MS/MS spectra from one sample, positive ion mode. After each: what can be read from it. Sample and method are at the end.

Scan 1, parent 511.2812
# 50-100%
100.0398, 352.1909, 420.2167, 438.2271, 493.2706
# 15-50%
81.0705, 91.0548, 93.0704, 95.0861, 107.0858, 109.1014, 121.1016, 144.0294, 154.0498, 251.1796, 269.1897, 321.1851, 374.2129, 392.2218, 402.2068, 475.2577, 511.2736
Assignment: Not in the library, but it fragments like a known compound (CC(=O)C1C(C)CC2C1C=CC1C3CC=CC(=O)NCCC(O)c4[nH]c(O)c(c4O)C(=O)C=CC3CC12) offset by +2.0157 = +H2. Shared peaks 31, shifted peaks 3. So [M+H]+ of C29H38N2O6. The link is tentative. Observed at 13.5 min.
Peak assignments: m/z 81.0705 C6H9+; m/z 91.0548 C7H7+; m/z 93.0704 C7H9+; m/z 95.0861 C7H11+; m/z 100.0398 C4H6NO2+; m/z 107.0858 C8H11+; m/z 109.1014 C8H13+; m/z 121.1016 C9H13+; m/z 144.0294 C5H6NO4+; m/z 154.0498 C7H8NO3+; m/z 251.1796 C19H23+; m/z 269.1897 C19H25O+; m/z 392.2218 C25H30NO3+; m/z 402.2068 C26H28NO3+; m/z 420.2167 C26H30NO4+ loss of C3H9NO2; m/z 438.2271 C26H32NO5+ loss of C3H7NO; m/z 493.2706 C29H37N2O5+ loss of H2O

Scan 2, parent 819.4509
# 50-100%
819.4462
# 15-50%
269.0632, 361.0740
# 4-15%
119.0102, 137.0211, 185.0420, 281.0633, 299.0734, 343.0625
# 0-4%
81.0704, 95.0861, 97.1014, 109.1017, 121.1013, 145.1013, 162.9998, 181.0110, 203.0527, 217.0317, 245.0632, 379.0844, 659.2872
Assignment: C42H68NaO14+; most likely C42H68O14 as [M+Na]+. No structure assigned. Class: Prenol lipids. Estimated probability 0.97. Observed at 13.6 min.
Peak assignments: m/z 81.0704 C6H9+; m/z 95.0861 C7H11+; m/z 97.1014 C7H13+; m/z 109.1017 C8H13+; m/z 119.0102 C5H4NaO2+; m/z 121.1013 C9H13+; m/z 137.0211 C5H6NaO3+; m/z 145.1013 C11H13+; m/z 162.9998 C6H4NaO4+; m/z 181.0110 C6H6NaO5+; m/z 185.0420 C6H10NaO5+; m/z 203.0527 C6H12NaO6+; m/z 217.0317 C6H10NaO7+; m/z 245.0632 C8H14NaO7+; m/z 269.0632 C10H14NaO7+; m/z 281.0633 C11H14NaO7+; m/z 299.0734 C11H16NaO8+; m/z 361.0740 C12H18NaO11+; m/z 379.0844 C12H20NaO12+; m/z 819.4462 precursor
Candidates for C42H68O14 [M+Na]+, with the chance of each: Soyasaponin III, CC1(C)CC(O)C2(C)CCC3(C)C(=CCC4C5(C)CCC(OC6OC(C(=O)O)C(O)C(O)C6OC6OC(CO)C(O)C(O)C6O)C(C)(CO)C5CCC43C)C2C1 47%; CC1(C)CCC2(CO)C(O)CC3(C)C(=CCC4C5(C)CCC(OC6OC(C(=O)O)C(O)C(O)C6OC6OC(CO)C(O)C(O)C6O)C(C)(C)C5CCC43C)C2C1 5%; CC1(C)CCC2(C(=O)O)CCC3(C)C(CCC4C5(C)CCCC(C)(OC6OC(C(=O)O)C(O)C(O)C6OC6OC(CO)C(O)C(O)C6O)C5CCC43C)C2(C)C1 4%; not listed 44%

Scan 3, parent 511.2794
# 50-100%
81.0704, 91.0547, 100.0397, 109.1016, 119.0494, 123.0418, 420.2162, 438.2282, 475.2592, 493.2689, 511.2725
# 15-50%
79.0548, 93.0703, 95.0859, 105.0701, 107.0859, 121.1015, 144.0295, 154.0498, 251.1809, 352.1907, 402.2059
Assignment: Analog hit: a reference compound | CC(=O)C1C(C)CC2C1C=CC1C3CC=CC(=O)NCCC(O)c4[nH]c(O)c(c4O)C(=O)C=CC3CC12 | [M+H]+ | delta +2.0157 | +H2. (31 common, 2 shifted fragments) Formula C29H38N2O6, [M+H]+. The formula is firmer than the structure. Observed at 13.8 min.
Peak assignments: m/z 79.0548 C6H7+; m/z 81.0704 C6H9+; m/z 91.0547 C7H7+; m/z 93.0703 C7H9+; m/z 95.0859 C7H11+; m/z 100.0397 C4H6NO2+; m/z 105.0701 C8H9+; m/z 107.0859 C8H11+; m/z 109.1016 C8H13+; m/z 121.1015 C9H13+; m/z 144.0295 C5H6NO4+; m/z 154.0498 C7H8NO3+; m/z 402.2059 C26H28NO3+; m/z 420.2162 C26H30NO4+ loss of C3H9NO2; m/z 438.2282 C26H32NO5+ loss of C3H7NO; m/z 475.2592 C29H35N2O4+ loss of 2 H2O; m/z 493.2689 C29H37N2O5+ loss of H2O

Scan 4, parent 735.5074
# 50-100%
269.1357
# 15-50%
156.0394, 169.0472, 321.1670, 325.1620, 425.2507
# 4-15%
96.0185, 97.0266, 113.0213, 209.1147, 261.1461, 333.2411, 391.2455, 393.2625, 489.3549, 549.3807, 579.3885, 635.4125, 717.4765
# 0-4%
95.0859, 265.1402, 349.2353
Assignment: No annotation. Observed at 13.9 min.

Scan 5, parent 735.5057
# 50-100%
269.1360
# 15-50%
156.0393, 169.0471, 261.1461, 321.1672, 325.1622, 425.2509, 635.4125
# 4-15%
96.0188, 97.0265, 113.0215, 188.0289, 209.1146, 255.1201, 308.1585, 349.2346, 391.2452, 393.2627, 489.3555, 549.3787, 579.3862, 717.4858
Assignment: No annotation. Observed at 13.9 min.

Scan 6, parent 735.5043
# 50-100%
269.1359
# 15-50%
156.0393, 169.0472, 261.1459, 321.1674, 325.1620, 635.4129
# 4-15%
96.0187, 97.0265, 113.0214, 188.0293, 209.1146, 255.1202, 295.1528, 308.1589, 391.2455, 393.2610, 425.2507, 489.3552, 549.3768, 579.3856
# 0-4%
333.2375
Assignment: No confident match or formula. Observed at 13.9 min.

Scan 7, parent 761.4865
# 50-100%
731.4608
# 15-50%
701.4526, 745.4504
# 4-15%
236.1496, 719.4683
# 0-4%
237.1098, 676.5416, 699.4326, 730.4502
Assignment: No confident match or formula. Observed at 13.9 min.

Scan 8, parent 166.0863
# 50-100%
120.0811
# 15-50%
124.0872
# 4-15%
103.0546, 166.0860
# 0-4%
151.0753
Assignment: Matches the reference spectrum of Phenylalanine. Formula C9H11NO2, ion [M+H]+, structure NC(Cc1ccccc1)C(=O)O. Regioisomers cannot be ruled out by MS2. Compound class: Carboxylic acids and derivatives. Observed at 14.0 min.
Peak assignments: m/z 103.0546 C8H7+ loss of CH5NO2; m/z 120.0811 C8H10N+ loss of CH2O2; m/z 166.0860 precursor

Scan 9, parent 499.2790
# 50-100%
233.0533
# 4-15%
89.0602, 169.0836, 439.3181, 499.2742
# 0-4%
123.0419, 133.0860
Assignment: No annotation. Observed at 14.1 min.

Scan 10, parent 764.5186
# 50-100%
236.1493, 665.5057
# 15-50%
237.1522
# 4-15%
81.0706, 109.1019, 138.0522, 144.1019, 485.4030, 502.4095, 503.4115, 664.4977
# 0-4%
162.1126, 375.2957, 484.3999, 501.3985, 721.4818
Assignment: Not annotated. Observed at 15.0 min.

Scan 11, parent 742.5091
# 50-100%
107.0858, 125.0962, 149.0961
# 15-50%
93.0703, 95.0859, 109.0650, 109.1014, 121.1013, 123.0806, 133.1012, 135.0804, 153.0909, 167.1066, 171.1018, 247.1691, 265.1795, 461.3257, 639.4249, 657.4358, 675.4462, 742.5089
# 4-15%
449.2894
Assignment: [M+NH4]+ of C40H68O11: Nigericin, COC1CC(CC2CCC(C)C(C(C)C(=O)O)O2)OC2(OC(C)(C3CCC(C)(C4OC(C5OC(O)(CO)C(C)CC5C)CC4C)O3)CC2C)C1C, or an isomer much like it. Estimated probability 0.93. Observed at 15.3 min.
Peak assignments: m/z 93.0703 C7H9+; m/z 95.0859 C7H11+; m/z 107.0858 C8H11+; m/z 109.0650 C7H9O+; m/z 109.1014 C8H13+; m/z 121.1013 C9H13+; m/z 123.0806 C8H11O+; m/z 125.0962 C8H13O+; m/z 133.1012 C10H13+; m/z 135.0804 C9H11O+; m/z 149.0961 C10H13O+; m/z 153.0909 C9H13O2+; m/z 167.1066 C10H15O2+; m/z 171.1018 C9H15O3+; m/z 247.1691 C16H23O2+; m/z 265.1795 C16H25O3+; m/z 449.2894 C26H41O6+; m/z 461.3257 C28H45O5+; m/z 639.4249 C39H59O7+; m/z 657.4358 C39H61O8+ loss of CH11NO3; m/z 675.4462 C39H63O9+ loss of CH9NO2; m/z 742.5089 precursor
Candidates for C40H68O11 [M+NH4]+, with the chance of each: Nigericin, COC1CC(CC2CCC(C)C(C(C)C(=O)O)O2)OC2(OC(C)(C3CCC(C)(C4OC(C5OC(O)(CO)C(C)CC5C)CC4C)O3)CC2C)C1C 40%; Abierixin, COC1CC(CC(O)CCC(C)C=C(C)C(=O)O)OC2(OC(C)(C3CCC(C)(C4OC(C5OC(O)(CO)C(C)CC5C)CC4C)O3)CC2C)C1C 12%; CC1CC(C)C(O)(CO)OC1C1CC(C)C(C2(C)CCC(C3(C)CC(C)C4(OC(CC5CCC(C)C(C(C)C(=O)O)O5)CC(CO)C4C)O3)O2)O1 4%; not listed 44%

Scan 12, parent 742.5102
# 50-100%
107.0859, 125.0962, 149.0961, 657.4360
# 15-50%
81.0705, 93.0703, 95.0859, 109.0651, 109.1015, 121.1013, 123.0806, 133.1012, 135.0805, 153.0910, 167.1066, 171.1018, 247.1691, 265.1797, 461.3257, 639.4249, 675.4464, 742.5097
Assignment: [M+NH4]+ of C40H68O11: Nigericin, COC1CC(CC2CCC(C)C(C(C)C(=O)O)O2)OC2(OC(C)(C3CCC(C)(C4OC(C5OC(O)(CO)C(C)CC5C)CC4C)O3)CC2C)C1C, or an isomer much like it. Estimated probability 0.93. Observed at 15.6 min.
Peak assignments: m/z 81.0705 C6H9+; m/z 93.0703 C7H9+; m/z 95.0859 C7H11+; m/z 107.0859 C8H11+; m/z 109.0651 C7H9O+; m/z 109.1015 C8H13+; m/z 121.1013 C9H13+; m/z 123.0806 C8H11O+; m/z 125.0962 C8H13O+; m/z 133.1012 C10H13+; m/z 135.0805 C9H11O+; m/z 149.0961 C10H13O+; m/z 153.0910 C9H13O2+; m/z 167.1066 C10H15O2+; m/z 171.1018 C9H15O3+; m/z 247.1691 C16H23O2+; m/z 265.1797 C16H25O3+; m/z 461.3257 C28H45O5+; m/z 639.4249 C39H59O7+; m/z 657.4360 C39H61O8+ loss of CH11NO3; m/z 675.4464 C39H63O9+ loss of CH9NO2; m/z 742.5097 precursor
Candidates for C40H68O11 [M+NH4]+, with the chance of each: Nigericin, COC1CC(CC2CCC(C)C(C(C)C(=O)O)O2)OC2(OC(C)(C3CCC(C)(C4OC(C5OC(O)(CO)C(C)CC5C)CC4C)O3)CC2C)C1C 40%; Abierixin, COC1CC(CC(O)CCC(C)C=C(C)C(=O)O)OC2(OC(C)(C3CCC(C)(C4OC(C5OC(O)(CO)C(C)CC5C)CC4C)O3)CC2C)C1C 12%; CC1CC(C)C(O)(CO)OC1C1CC(C)C(C2(C)CCC(C3(C)CC(C)C4(OC(CC5CCC(C)C(C(C)C(=O)O)O5)CC(CO)C4C)O3)O2)O1 4%; not listed 44%

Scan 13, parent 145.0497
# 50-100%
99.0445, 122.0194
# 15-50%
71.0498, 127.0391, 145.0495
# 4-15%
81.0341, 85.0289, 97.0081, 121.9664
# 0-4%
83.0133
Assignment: Ion formula C6H9O4+; adduct and structure open. Estimated probability 1.00. Observed at 15.6 min.
Peak assignments: m/z 71.0498 C4H7O+ loss of C2H2O3; m/z 81.0341 C5H5O+ loss of CH2O2 + H2O; m/z 85.0289 C4H5O2+ loss of C2H4O2; m/z 99.0445 C5H7O2+ loss of CH2O2; m/z 127.0391 C6H7O3+ loss of H2O; m/z 145.0495 precursor

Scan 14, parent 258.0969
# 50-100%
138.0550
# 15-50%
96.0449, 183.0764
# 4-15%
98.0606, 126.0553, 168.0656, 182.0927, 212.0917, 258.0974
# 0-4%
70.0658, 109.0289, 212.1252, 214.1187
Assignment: Ion formula C11H16NO6+; adduct and structure open. Estimated probability 0.98. Observed at 15.6 min.
Peak assignments: m/z 96.0449 C5H6NO+; m/z 98.0606 C5H8NO+; m/z 126.0553 C6H8NO2+; m/z 138.0550 C7H8NO2+; m/z 168.0656 C8H10NO3+ loss of C3H6O3; m/z 212.0917 C10H14NO4+ loss of CH2O2; m/z 258.0974 precursor
Candidates for C11H17NO7 [M+H-H2O]+, with the chance of each: C=CC(=O)N(C(C)=O)C1C(O)OC(CO)C(O)C1O 25%; CC(O)=NC1C2OCC(O2)C(O)C1OC(C)C(=O)O 3%; not listed 72%

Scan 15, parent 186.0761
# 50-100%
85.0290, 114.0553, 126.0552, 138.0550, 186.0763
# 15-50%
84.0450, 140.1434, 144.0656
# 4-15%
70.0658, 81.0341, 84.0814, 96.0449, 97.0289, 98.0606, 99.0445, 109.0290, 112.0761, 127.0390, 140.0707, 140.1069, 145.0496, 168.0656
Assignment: Ion formula C8H12NO4+; adduct and structure open. Estimated probability 1.00. Observed at 15.6 min.
Peak assignments: m/z 70.0658 C4H8N+; m/z 81.0341 C5H5O+; m/z 84.0450 C4H6NO+; m/z 84.0814 C5H10N+; m/z 85.0290 C4H5O2+; m/z 96.0449 C5H6NO+ loss of C3H6O3; m/z 97.0289 C5H5O2+ loss of C3H7NO2; m/z 98.0606 C5H8NO+ loss of C3H4O3; m/z 99.0445 C5H7O2+ loss of C3H5NO2; m/z 109.0290 C6H5O2+ loss of C2H7NO2; m/z 112.0761 C6H10NO+ loss of C2H2O3; m/z 114.0553 C5H8NO2+ loss of C3H4O2; m/z 126.0552 C6H8NO2+ loss of C2H4O2; m/z 127.0390 C6H7O3+ loss of C2H5NO; m/z 138.0550 C7H8NO2+ loss of CH4O2; m/z 140.0707 C7H10NO2+ loss of CH2O2; m/z 144.0656 C6H10NO3+ loss of C2H2O; m/z 145.0496 C6H9O4+ loss of C2H3N; m/z 168.0656 C8H10NO3+ loss of H2O; m/z 186.0763 precursor

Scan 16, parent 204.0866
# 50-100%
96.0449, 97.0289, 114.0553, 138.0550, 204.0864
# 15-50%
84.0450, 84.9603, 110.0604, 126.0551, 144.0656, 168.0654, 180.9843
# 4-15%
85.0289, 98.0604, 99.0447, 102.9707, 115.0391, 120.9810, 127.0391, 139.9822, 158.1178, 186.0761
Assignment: Ion formula C8H14NO5+; adduct and structure open. Class: Organooxygen compounds. Estimated probability 1.00. Observed at 15.7 min.
Peak assignments: m/z 84.0450 C4H6NO+; m/z 85.0289 C4H5O2+; m/z 96.0449 C5H6NO+; m/z 97.0289 C5H5O2+; m/z 98.0604 C5H8NO+; m/z 99.0447 C5H7O2+; m/z 110.0604 C6H8NO+ loss of C2H6O4; m/z 114.0553 C5H8NO2+ loss of C3H6O3; m/z 115.0391 C5H7O3+ loss of C3H7NO2; m/z 126.0551 C6H8NO2+ loss of C2H6O3; m/z 127.0391 C6H7O3+ loss of C2H7NO2; m/z 138.0550 C7H8NO2+ loss of CH6O3; m/z 144.0656 C6H10NO3+ loss of C2H4O2; m/z 168.0654 C8H10NO3+ loss of 2 H2O; m/z 186.0761 C8H12NO4+ loss of H2O; m/z 204.0864 precursor

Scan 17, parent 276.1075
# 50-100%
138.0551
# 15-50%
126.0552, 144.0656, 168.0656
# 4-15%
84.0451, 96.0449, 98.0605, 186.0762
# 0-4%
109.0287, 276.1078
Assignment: Ion formula C11H18NO7+; adduct and structure open. Class: Organooxygen compounds. Estimated probability 1.00. Observed at 15.8 min.
Peak assignments: m/z 84.0451 C4H6NO+; m/z 96.0449 C5H6NO+; m/z 98.0605 C5H8NO+; m/z 126.0552 C6H8NO2+; m/z 138.0551 C7H8NO2+; m/z 144.0656 C6H10NO3+; m/z 168.0656 C8H10NO3+; m/z 186.0762 C8H12NO4+ loss of C3H6O3; m/z 276.1078 precursor

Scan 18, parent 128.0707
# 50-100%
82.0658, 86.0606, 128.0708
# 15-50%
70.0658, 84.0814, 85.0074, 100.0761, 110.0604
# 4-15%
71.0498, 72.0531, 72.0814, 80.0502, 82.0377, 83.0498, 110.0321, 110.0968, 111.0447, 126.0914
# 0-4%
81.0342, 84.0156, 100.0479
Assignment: Ion formula C6H10NO2+; adduct and structure open. Estimated probability 0.99. Observed at 15.8 min.
Peak assignments: m/z 70.0658 C4H8N+ loss of C2H2O2; m/z 71.0498 C4H7O+ loss of C2H3NO; m/z 72.0814 C4H10N+ loss of C2O2; m/z 80.0502 C5H6N+ loss of CH4O2; m/z 82.0658 C5H8N+ loss of CH2O2; m/z 83.0498 C5H7O+ loss of CH3NO; m/z 84.0814 C5H10N+ loss of CO2; m/z 86.0606 C4H8NO+ loss of C2H2O; m/z 100.0761 C5H10NO+ loss of CO; m/z 110.0604 C6H8NO+ loss of H2O; m/z 111.0447 C6H7O2+ loss of NH3; m/z 128.0708 precursor

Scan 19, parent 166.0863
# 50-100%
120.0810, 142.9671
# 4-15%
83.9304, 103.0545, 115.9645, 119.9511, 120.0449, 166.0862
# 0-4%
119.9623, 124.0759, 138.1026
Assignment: C9H12NO2+; most likely C9H11NO2 as [M+H]+. No structure assigned. Class: Carboxylic acids and derivatives. Estimated probability 0.96. Observed at 15.9 min.
Peak assignments: m/z 103.0545 C8H7+ loss of CH5NO2; m/z 120.0449 C7H6NO+ loss of C2H6O; m/z 120.0810 C8H10N+ loss of CH2O2; m/z 166.0862 precursor
Candidates for C9H11NO2 [M+H]+, with the chance of each: Phenylalanine, NC(Cc1ccccc1)C(=O)O 43%; not listed 57%

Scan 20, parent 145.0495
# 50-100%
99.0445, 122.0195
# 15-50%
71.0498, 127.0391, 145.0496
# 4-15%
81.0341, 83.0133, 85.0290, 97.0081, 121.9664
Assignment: Ion formula C6H9O4+; adduct and structure open. Estimated probability 1.00. Observed at 16.0 min.
Peak assignments: m/z 71.0498 C4H7O+ loss of C2H2O3; m/z 81.0341 C5H5O+ loss of CH2O2 + H2O; m/z 83.0133 C4H3O2+ loss of C2H6O2; m/z 85.0290 C4H5O2+ loss of C2H4O2; m/z 99.0445 C5H7O2+ loss of CH2O2; m/z 127.0391 C6H7O3+ loss of H2O; m/z 145.0496 precursor

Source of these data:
Species: Streptomyces clavuligerus
Sample: strain: ATCC 27064
Project: Streptomyces clavuligerus Lab
